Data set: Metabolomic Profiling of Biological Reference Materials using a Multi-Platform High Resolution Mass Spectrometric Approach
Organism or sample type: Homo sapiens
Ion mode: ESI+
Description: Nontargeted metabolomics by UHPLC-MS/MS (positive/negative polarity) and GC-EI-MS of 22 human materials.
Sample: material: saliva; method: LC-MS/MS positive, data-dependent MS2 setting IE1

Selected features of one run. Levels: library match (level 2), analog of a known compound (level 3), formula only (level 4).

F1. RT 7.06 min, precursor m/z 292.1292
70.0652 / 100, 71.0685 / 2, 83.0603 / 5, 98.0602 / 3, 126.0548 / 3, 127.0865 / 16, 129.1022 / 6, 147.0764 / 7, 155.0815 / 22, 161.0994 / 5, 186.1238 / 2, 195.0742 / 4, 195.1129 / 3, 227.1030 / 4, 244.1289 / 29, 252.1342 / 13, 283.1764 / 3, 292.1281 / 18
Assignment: Composition C14H18N3O4+; not identified further. This ion alone may not settle the call.
Annotated peaks: 70.0652 C4H8N+ | 83.0603 C4H7N2+ | 127.0865 C6H11N2O+ | 129.1022 C6H13N2O+ | 147.0764 C5H11N2O3+ | 155.0815 C7H11N2O2+ | 292.1281 precursor

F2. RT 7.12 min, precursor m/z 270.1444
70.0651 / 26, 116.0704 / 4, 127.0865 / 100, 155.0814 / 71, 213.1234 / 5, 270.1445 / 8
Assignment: Composition C12H20N3O4+; not identified further.
Annotated peaks: 70.0651 C4H8N+ | 127.0865 C6H11N2O+ | 155.0814 C7H11N2O2+ | 213.1234 C10H17N2O3+ (C2H3NO lost) | 270.1445 precursor

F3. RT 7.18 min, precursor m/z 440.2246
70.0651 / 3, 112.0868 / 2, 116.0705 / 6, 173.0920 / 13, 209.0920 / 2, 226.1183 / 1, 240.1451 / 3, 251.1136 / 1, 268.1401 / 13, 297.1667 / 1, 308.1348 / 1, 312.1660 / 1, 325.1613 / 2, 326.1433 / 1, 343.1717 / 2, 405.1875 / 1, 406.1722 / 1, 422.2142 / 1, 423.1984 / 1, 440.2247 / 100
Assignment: Ion C18H30N7O6+, likely [M+H]+ of C18H29N7O6; structure open.
Annotated peaks: 70.0651 C4H8N+ | 112.0868 C5H10N3+ | 116.0705 C5H10NO2+ | 173.0920 C7H13N2O3+ | 209.0920 C10H13N2O3+ | 226.1183 C10H16N3O3+ | 251.1136 C11H15N4O3+ | 268.1401 C11H18N5O3+ | 297.1667 C12H21N6O3+ | 308.1348 C13H18N5O4+ | 312.1660 C13H22N5O4+ | 325.1613 C13H21N6O4+ | 343.1717 C13H23N6O5+ (C5H7NO lost) | 405.1875 C18H25N6O5+ (H2O + NH3 lost) | 422.2142 C18H28N7O5+ (H2O lost) | 440.2247 precursor
Ranked candidates for C18H29N7O6 [M+H]+: N=C(N)NCCCC(NC(=O)C1CCC(=O)N1)C(=O)NCC(=O)N1CCCC1C(=O)O (in silico) (0.21) | other (0.79)

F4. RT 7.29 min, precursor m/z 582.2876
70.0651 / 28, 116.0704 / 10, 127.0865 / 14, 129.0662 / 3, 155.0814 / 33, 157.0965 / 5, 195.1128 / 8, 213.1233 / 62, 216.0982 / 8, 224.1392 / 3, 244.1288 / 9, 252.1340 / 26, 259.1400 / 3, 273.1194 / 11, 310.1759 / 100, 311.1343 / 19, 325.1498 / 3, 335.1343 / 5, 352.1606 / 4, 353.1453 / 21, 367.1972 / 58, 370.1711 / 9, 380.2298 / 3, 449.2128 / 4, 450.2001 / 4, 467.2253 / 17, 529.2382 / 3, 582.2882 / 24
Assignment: Ion C25H40N7O9+, likely [M+H]+ of C25H39N7O9; structure open.
Annotated peaks: 70.0651 C4H8N+ | 116.0704 C5H10NO2+ | 127.0865 C6H11N2O+ | 155.0814 C7H11N2O2+ | 157.0965 C7H13N2O2+ | 195.1128 C10H15N2O2+ | 213.1233 C10H17N2O3+ | 216.0982 C8H14N3O4+ | 244.1288 C10H18N3O4+ | 252.1340 C12H18N3O3+ | 273.1194 C10H17N4O5+ | 310.1759 C15H24N3O4+ | 353.1453 C15H21N4O6+ | 370.1711 C15H24N5O6+ | 449.2128 C20H29N6O6+ | 467.2253 C20H31N6O7+ | 582.2882 precursor
Ranked candidates for C25H39N7O9 [M+H]+: NC(=O)CCC(NC(=O)C(N)CO)C(=O)NCC(=O)N1CCCC1C(=O)N1CCCC1C(=O)N1CCCC1C(=O)O (in silico) (0.21) | other (0.79)

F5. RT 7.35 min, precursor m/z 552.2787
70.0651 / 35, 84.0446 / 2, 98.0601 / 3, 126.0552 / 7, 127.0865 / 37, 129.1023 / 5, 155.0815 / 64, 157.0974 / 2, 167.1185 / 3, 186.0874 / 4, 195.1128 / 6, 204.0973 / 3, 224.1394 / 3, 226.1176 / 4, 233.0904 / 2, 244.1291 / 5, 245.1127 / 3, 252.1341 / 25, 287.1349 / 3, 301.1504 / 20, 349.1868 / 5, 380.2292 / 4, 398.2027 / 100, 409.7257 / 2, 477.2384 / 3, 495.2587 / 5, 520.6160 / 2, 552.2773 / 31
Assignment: Ion C24H38N7O8+, likely [M+H]+ of C24H37N7O8; structure open.
Annotated peaks: 70.0651 C4H8N+ | 126.0552 C6H8NO2+ | 127.0865 C6H11N2O+ | 129.1023 C6H13N2O+ | 155.0815 C7H11N2O2+ | 195.1128 C10H15N2O2+ | 244.1291 C10H18N3O4+ | 252.1341 C12H18N3O3+ | 301.1504 C12H21N4O5+ | 398.2027 C17H28N5O6+ | 552.2773 precursor
Ranked candidates for C24H37N7O8 [M+H]+: NCC(=O)N1CCCC1C(=O)N1CCCC1C(=O)N1CCCC1C(=O)NC(CCC(N)=O)C(=O)NCC(=O)O (in silico) (0.22) | other (0.78)

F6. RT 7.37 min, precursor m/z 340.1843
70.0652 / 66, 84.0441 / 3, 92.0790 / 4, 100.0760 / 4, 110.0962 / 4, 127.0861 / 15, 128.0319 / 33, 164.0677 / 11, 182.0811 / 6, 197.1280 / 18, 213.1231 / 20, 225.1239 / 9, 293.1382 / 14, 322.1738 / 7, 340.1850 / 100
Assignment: Ion C14H27N3NaO5+, likely [M+Na]+ of C14H27N3O5; structure open. This ion alone may not settle the call.
Annotated peaks: 70.0652 C4H8N+ | 84.0441 C4H6NO+ | 100.0760 C5H10NO+ | 110.0962 C7H12N+ | 127.0861 C6H11N2O+ | 128.0319 C3H7NNaO3+ | 164.0677 C7H11NNaO2+ | 182.0811 C9H12NO3+ | 197.1280 C10H17N2O2+ | 213.1231 C10H17N2O3+ | 225.1239 C11H17N2O3+ | 322.1738 C14H25N3NaO4+ (H2O lost) | 340.1850 precursor

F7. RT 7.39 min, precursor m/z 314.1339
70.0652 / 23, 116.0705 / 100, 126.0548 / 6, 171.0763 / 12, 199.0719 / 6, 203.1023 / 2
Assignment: Ion C13H20N3O6+, likely [M+H]+ of C13H19N3O6; structure open.
Annotated peaks: 70.0652 C4H8N+ | 116.0705 C5H10NO2+ | 126.0548 C6H8NO2+ | 171.0763 C7H11N2O3+ | 199.0719 C8H11N2O4+
Ranked candidates: O=C1CCC(C(=O)NC(CO)C(=O)N2CCCC2C(=O)O)N1 as [M+H]+ (in silico) (0.19) | Glu-Ser-Pro, NC(CCC(=O)O)C(=O)NC(CO)C(=O)N1CCCC1C(=O)O as [M+H-H2O]+ (0.04) | other (0.77)

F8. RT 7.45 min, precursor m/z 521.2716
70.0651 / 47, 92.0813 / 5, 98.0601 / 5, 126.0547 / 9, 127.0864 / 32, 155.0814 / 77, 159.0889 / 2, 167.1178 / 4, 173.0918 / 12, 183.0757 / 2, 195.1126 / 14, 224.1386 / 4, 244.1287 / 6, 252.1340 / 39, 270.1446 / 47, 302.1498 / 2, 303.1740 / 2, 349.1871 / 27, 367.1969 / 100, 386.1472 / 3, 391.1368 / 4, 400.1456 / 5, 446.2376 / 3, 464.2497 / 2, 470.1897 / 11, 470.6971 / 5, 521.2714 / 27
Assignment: Ion C24H37N6O7+, likely [M+H]+ of C24H36N6O7; structure open.
Annotated peaks: 70.0651 C4H8N+ | 98.0601 C5H8NO+ | 126.0547 C6H8NO2+ | 127.0864 C6H11N2O+ | 155.0814 C7H11N2O2+ | 167.1178 C9H15N2O+ | 173.0918 C7H13N2O3+ | 195.1126 C10H15N2O2+ | 224.1386 C11H18N3O2+ | 244.1287 C10H18N3O4+ | 252.1340 C12H18N3O3+ | 270.1446 C12H20N3O4+ | 349.1871 C17H25N4O4+ | 367.1969 C17H27N4O5+ | 521.2714 precursor
Ranked candidates for C24H36N6O7 [M+H]+: NCC(=O)N1CCCC1C(=O)N1CCCC1C(=O)N1CCCC1C(=O)N1CCCC1C(=O)NCC(=O)O (in silico) (0.19) | O=C(NCC(=O)N1CCCC1C(=O)N1CCCC1C(=O)NCC(=O)N1CCCC1C(=O)O)C1CCCN1 (0.11) | other (0.70)

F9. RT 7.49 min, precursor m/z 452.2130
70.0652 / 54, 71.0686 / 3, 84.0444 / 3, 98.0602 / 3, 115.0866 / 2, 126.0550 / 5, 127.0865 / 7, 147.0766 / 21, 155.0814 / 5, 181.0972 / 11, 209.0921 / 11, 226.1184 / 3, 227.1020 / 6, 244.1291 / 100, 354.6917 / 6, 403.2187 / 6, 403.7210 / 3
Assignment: Ion C20H30N5O7+, likely [M+H]+ of C20H29N5O7; structure open.
Annotated peaks: 70.0652 C4H8N+ | 126.0550 C6H8NO2+ | 127.0865 C6H11N2O+ | 147.0766 C5H11N2O3+ | 155.0814 C7H11N2O2+ | 181.0972 C9H13N2O2+ | 209.0921 C10H13N2O3+ | 227.1020 C10H15N2O4+ | 244.1291 C10H18N3O4+
Ranked candidates for C20H29N5O7 [M+H]+: NC(=O)CCC(NC(=O)C1CCCN1C(=O)C1CCCN1C(=O)C1CCC(=O)N1)C(=O)O (in silico) (0.19) | other (0.81)

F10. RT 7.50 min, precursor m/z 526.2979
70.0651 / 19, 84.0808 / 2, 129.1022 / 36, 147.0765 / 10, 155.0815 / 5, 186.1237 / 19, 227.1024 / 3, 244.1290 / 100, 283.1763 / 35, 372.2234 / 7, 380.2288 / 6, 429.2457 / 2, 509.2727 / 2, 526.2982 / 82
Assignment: Ion C23H40N7O7+, likely [M+H]+ of C23H39N7O7; structure open.
Annotated peaks: 70.0651 C4H8N+ | 129.1022 C6H13N2O+ | 147.0765 C5H11N2O3+ | 155.0815 C7H11N2O2+ | 186.1237 C8H16N3O2+ | 244.1290 C10H18N3O4+ | 283.1763 C13H23N4O3+ | 372.2234 C16H30N5O5+ | 380.2288 C18H30N5O4+ | 526.2982 precursor
Ranked candidates for C23H39N7O7 [M+H]+: NCCCCC(NC(=O)CNC(=O)C1CCCN1)C(=O)N1CCCC1C(=O)NC(CCC(N)=O)C(=O)O (in silico) (0.17) | NCCCCC(NC(=O)C1CCCN1C(=O)CN)C(=O)N1CCCC1C(=O)NC(CCC(N)=O)C(=O)O (in silico) (0.03) | other (0.80)

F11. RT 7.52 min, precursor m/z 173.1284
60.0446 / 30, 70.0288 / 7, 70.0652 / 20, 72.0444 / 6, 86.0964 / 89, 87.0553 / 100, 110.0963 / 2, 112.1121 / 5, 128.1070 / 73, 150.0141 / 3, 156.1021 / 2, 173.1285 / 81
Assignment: Composition C8H17N2O2+; not identified further.
Annotated peaks: 60.0446 C2H6NO+ | 70.0288 C3H4NO+ | 70.0652 C4H8N+ | 72.0444 C3H6NO+ | 86.0964 C5H12N+ (C3H5NO2 lost) | 87.0553 C3H7N2O+ (C5H10O lost) | 112.1121 C7H14N+ (CH3NO2 lost) | 128.1070 C7H14NO+ (CH3NO lost) | 173.1285 precursor

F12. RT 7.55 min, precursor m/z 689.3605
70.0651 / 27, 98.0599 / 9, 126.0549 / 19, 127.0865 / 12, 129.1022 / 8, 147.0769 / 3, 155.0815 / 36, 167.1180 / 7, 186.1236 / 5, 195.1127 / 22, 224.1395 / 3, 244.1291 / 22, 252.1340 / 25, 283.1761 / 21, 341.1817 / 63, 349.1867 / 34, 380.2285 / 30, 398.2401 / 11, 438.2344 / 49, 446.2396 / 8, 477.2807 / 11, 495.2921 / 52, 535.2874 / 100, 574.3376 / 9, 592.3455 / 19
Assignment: Ion C32H49N8O9+, likely [M+H]+ of C32H48N8O9; structure open.
Annotated peaks: 70.0651 C4H8N+ | 98.0599 C5H8NO+ | 126.0549 C6H8NO2+ | 127.0865 C6H11N2O+ | 129.1022 C6H13N2O+ | 155.0815 C7H11N2O2+ | 167.1180 C9H15N2O+ | 186.1236 C8H16N3O2+ | 195.1127 C10H15N2O2+ | 244.1291 C10H18N3O4+ | 252.1340 C12H18N3O3+ | 398.2401 C18H32N5O5+ | 438.2344 C20H32N5O6+ | 495.2921 C23H39N6O6+ | 535.2874 C25H39N6O7+ | 592.3455 C28H46N7O7+ (C4H3NO2 lost)
Ranked candidates for C32H48N8O9 [M+H]+: NCC(=O)N1CCCC1C(=O)N1CCCC1C(=O)N1CCCC1C(=O)N1CCCC1C(=O)N1CCCC1C(=O)NC(CCC(N)=O)C(=O)O (in silico) (0.22) | other (0.78)

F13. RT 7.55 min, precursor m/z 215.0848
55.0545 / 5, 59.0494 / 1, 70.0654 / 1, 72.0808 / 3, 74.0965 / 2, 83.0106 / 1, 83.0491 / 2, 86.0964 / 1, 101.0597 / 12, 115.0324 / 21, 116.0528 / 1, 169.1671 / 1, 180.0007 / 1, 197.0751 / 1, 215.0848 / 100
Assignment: Ion C9H15N2O2S+, likely [M+H]+ of C9H14N2O2S; structure open.
Annotated peaks: 55.0545 C4H7+ | 70.0654 C4H8N+ | 72.0808 C4H10N+ | 74.0965 C4H12N+ | 83.0491 C5H7O+ | 101.0597 C5H9O2+ | 115.0324 C4H7N2S+ | 215.0848 precursor

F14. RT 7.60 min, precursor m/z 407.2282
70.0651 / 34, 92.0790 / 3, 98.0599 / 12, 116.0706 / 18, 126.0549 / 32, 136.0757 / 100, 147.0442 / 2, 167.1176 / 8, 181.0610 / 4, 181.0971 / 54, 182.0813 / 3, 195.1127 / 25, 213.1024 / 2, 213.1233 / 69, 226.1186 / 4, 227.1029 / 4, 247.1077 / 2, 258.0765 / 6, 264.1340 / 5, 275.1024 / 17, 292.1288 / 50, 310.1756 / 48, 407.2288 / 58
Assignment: Ion C20H31N4O5+, likely [M+H]+ of C20H30N4O5; structure open.
Annotated peaks: 70.0651 C4H8N+ | 98.0599 C5H8NO+ | 116.0706 C5H10NO2+ | 126.0549 C6H8NO2+ | 136.0757 C8H10NO+ | 167.1176 C9H15N2O+ | 181.0610 C8H9N2O3+ | 181.0971 C9H13N2O2+ | 195.1127 C10H15N2O2+ | 213.1233 C10H17N2O3+ | 226.1186 C10H16N3O3+ | 227.1029 C10H15N2O4+ | 264.1340 C13H18N3O3+ | 275.1024 C14H15N2O4+ | 292.1288 C14H18N3O4+ | 310.1756 C15H24N3O4+ (C5H7NO lost) | 407.2288 precursor
Ranked candidates for C20H30N4O5 [M+H]+: O=C(O)C1CCCN1C(=O)C1CCCN1C(=O)C1CCCN1C(=O)C1CCCN1 (in silico) (0.19) | O=C(OC(=O)C1CCCN1C(=O)C1CCCN1)C1CCCN1C(=O)C1CCCN1 (0.06) | other (0.75)

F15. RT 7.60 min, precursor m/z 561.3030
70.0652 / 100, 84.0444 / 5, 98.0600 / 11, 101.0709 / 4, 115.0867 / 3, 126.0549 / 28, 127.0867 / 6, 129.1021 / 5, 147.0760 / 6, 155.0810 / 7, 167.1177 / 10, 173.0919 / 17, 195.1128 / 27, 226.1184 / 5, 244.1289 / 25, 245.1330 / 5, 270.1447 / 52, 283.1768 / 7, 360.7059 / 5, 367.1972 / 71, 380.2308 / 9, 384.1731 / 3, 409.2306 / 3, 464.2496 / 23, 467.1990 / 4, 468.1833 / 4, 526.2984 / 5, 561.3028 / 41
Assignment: Ion C27H41N6O7+, likely [M+H]+ of C27H40N6O7; structure open.
Annotated peaks: 70.0652 C4H8N+ | 84.0444 C4H6NO+ | 98.0600 C5H8NO+ | 101.0709 C4H9N2O+ | 126.0549 C6H8NO2+ | 127.0867 C6H11N2O+ | 129.1021 C6H13N2O+ | 147.0760 C5H11N2O3+ | 155.0810 C7H11N2O2+ | 167.1177 C9H15N2O+ | 173.0919 C7H13N2O3+ | 195.1128 C10H15N2O2+ | 226.1184 C10H16N3O3+ | 244.1289 C10H18N3O4+ | 270.1447 C12H20N3O4+ | 283.1768 C13H23N4O3+ | 367.1972 C17H27N4O5+ | 464.2496 C22H34N5O6+ (C5H7NO lost) | 561.3028 precursor
Ranked candidates for C27H40N6O7 [M+H]+: O=C(O)CNC(=O)C1CCCN1C(=O)C1CCCN1C(=O)C1CCCN1C(=O)C1CCCN1C(=O)C1CCCN1 (in silico) (0.20) | O=C(O)C1CCCN1C(=O)CNC(=O)C1CCCN1C(=O)C1CCCN1C(=O)C1CCCN1C(=O)C1CCCN1 (in silico) (0.03) | other (0.77)

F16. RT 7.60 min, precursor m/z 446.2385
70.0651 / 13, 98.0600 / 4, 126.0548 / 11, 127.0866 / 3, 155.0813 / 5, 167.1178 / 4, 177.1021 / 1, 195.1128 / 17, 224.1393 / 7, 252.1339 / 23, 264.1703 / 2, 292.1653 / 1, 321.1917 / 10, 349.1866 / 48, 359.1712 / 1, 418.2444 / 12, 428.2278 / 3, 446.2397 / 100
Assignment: Ion C22H32N5O5+, likely [M+H]+ of C22H31N5O5; structure open. Class: Carboxylic acids and derivatives.
Annotated peaks: 70.0651 C4H8N+ | 98.0600 C5H8NO+ | 126.0548 C6H8NO2+ | 127.0866 C6H11N2O+ | 155.0813 C7H11N2O2+ | 167.1178 C9H15N2O+ | 195.1128 C10H15N2O2+ | 224.1393 C11H18N3O2+ | 252.1339 C12H18N3O3+ | 264.1703 C14H22N3O2+ | 321.1917 C16H25N4O3+ | 349.1866 C17H25N4O4+ (C5H7NO lost) | 418.2444 C21H32N5O4+ (CO lost) | 428.2278 C22H30N5O4+ (H2O lost) | 446.2397 precursor
Ranked candidates for C22H31N5O5 [M+H]+: O=C1NCC(=O)N2CCCC2C(=O)N2CCCC2C(=O)N2CCCC2C(=O)N2CCCC12 (in silico) (0.20) | other (0.80)

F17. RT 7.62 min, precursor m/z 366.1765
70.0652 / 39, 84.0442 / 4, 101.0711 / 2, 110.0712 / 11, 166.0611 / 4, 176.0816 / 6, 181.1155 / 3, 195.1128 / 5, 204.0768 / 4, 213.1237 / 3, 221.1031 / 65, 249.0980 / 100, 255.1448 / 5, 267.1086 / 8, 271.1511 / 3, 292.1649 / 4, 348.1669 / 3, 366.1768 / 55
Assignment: Composition C16H24N5O5+; not identified further.
Annotated peaks: 70.0652 C4H8N+ | 110.0712 C5H8N3+ | 166.0611 C7H8N3O2+ | 176.0816 C9H10N3O+ | 195.1128 C10H15N2O2+ | 221.1031 C10H13N4O2+ | 249.0980 C11H13N4O3+ | 255.1448 C11H19N4O3+ | 267.1086 C11H15N4O4+ (C5H9NO lost) | 366.1768 precursor
Ranked candidates: CC(C)C(NC(=O)C(Cc1cnc[nH]1)NC(=O)C(N)CCC(=O)O)C(=O)O as [M+H-H2O]+ (0.14) | CC(C)C(NC(=O)C(Cc1cnc[nH]1)NC(=O)C1CCC(=O)N1)C(=O)O as [M+H]+ (in silico) (0.12) | other (0.74)

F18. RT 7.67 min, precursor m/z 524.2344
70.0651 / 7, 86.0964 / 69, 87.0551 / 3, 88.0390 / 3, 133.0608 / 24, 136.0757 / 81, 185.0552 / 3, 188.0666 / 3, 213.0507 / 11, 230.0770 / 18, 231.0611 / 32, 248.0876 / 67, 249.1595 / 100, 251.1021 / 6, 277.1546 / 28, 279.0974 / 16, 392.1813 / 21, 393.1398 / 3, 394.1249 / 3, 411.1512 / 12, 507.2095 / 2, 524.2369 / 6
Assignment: Ion C23H34N5O9+, likely [M+H]+ of C23H33N5O9; structure open.
Annotated peaks: 70.0651 C4H8N+ | 86.0964 C5H12N+ | 133.0608 C4H9N2O3+ | 136.0757 C8H10NO+ | 213.0507 C8H9N2O5+ | 230.0770 C8H12N3O5+ | 231.0611 C8H11N2O6+ | 248.0876 C8H14N3O6+ | 249.1595 C14H21N2O2+ | 251.1021 C12H15N2O4+ | 277.1546 C15H21N2O3+ | 279.0974 C13H15N2O5+ | 392.1813 C19H26N3O6+ | 411.1512 C17H23N4O8+ | 524.2369 precursor

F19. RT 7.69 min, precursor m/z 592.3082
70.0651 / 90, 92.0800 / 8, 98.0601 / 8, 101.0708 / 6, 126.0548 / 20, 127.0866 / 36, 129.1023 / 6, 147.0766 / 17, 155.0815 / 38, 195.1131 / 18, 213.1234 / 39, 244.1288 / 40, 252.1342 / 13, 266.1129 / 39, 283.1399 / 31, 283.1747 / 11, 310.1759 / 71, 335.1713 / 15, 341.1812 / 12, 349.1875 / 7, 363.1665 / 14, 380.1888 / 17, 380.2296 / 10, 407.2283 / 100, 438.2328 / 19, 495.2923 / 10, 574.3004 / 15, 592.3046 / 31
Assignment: Ion C27H42N7O8+, likely [M+H]+ of C27H41N7O8; structure open.
Annotated peaks: 70.0651 C4H8N+ | 98.0601 C5H8NO+ | 101.0708 C4H9N2O+ | 126.0548 C6H8NO2+ | 127.0866 C6H11N2O+ | 129.1023 C6H13N2O+ | 147.0766 C5H11N2O3+ | 155.0815 C7H11N2O2+ | 195.1131 C10H15N2O2+ | 213.1234 C10H17N2O3+ | 244.1288 C10H18N3O4+ | 252.1342 C12H18N3O3+ | 266.1129 C12H16N3O4+ | 283.1399 C12H19N4O4+ | 283.1747 C12H27O7+ | 310.1759 C15H24N3O4+ | 335.1713 C16H23N4O4+ | 341.1812 C15H25N4O5+ | 349.1875 C17H25N4O4+ | 363.1665 C17H23N4O5+ | 380.1888 C12H26N7O7+ | 380.2296 C18H30N5O4+ | 407.2283 C20H31N4O5+ | 495.2923 C23H39N6O6+ (C4H3NO2 lost) | 592.3046 precursor

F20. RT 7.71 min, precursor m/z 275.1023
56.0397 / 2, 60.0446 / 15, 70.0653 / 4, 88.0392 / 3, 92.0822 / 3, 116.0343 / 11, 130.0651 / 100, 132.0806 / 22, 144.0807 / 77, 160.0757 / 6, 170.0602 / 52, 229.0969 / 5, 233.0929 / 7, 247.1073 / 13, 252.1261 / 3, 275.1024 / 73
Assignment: Composition C14H15N2O4+; not identified further.
Annotated peaks: 60.0446 C2H6NO+ | 116.0343 C4H6NO3+ | 130.0651 C9H8N+ | 132.0806 C9H10N+ | 144.0807 C10H10N+ | 160.0757 C10H10NO+ | 170.0602 C11H8NO+ | 229.0969 C13H13N2O2+ (CH2O2 lost) | 233.0929 C12H13N2O3+ (C2H2O lost) | 247.1073 C13H15N2O3+ (CO lost) | 275.1024 precursor

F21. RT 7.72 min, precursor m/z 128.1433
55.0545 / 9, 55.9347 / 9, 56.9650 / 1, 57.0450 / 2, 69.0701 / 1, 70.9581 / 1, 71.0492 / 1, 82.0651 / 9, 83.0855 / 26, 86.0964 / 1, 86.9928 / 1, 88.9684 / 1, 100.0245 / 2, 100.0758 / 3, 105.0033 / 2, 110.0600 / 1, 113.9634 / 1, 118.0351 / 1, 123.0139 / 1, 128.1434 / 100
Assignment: Composition C8H18N+; not identified further.
Annotated peaks: 55.0545 C4H7+ (C4H11N lost) | 83.0855 C6H11+ (C2H7N lost) | 128.1434 precursor

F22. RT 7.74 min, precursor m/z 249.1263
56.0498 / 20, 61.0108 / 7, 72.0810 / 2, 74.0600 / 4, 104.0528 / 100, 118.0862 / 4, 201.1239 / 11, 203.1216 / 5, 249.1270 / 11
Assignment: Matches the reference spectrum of met-val. Formula C10H20N2O3S, ion [M+H]+, structure CSCCC(N)C(=O)NC(C(=O)O)C(C)C.
Annotated peaks: 56.0498 C3H6N+ | 61.0108 C2H5S+ | 72.0810 C4H10N+ valine immonium | 74.0600 C3H8NO+ | 104.0528 C4H10NS+ from *C(N)CCSC | 118.0862 C5H12NO2+ from *NC(C(=O)O)C(C)C | 201.1239 C9H17N2O3+ (CH4S lost) | 203.1216 C9H19N2OS+ (CH2O2 lost) | 249.1270 precursor
